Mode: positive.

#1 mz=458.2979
strong (>30%): 72.081 [C4H10N+] 86.097 [C5H12N+] 129.102 [C6H13N2O+] 256.166 [C12H22N3O3+]
medium (5-30%): 70.065 [C4H8N+] 157.097 [C7H13N2O2+] 183.150 [C10H19N2O+] 185.165 [C10H21N2O+] 203.139 [C9H19N2O3+] 211.145 [C11H19N2O2+] 213.160 [C11H21N2O2+] 228.135 [C10H18N3O3+]
weak (<5%): 84.045 183.113 229.119 [C10H17N2O4+]
Result: C21H40N5O6+; most likely C21H39N5O6 as [M+H]+. No structure assigned. Estimated probability 0.99. Eluted at 3.5 min.

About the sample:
Sample origin: Escherichia coli
Mass spectrometer: Orbitrap ID-X
Study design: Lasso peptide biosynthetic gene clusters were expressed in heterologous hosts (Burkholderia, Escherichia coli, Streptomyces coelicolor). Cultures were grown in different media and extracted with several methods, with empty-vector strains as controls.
Run details: method: Orbitrap ID-X LC-MS/MS; extract: XAD resin
Dataset: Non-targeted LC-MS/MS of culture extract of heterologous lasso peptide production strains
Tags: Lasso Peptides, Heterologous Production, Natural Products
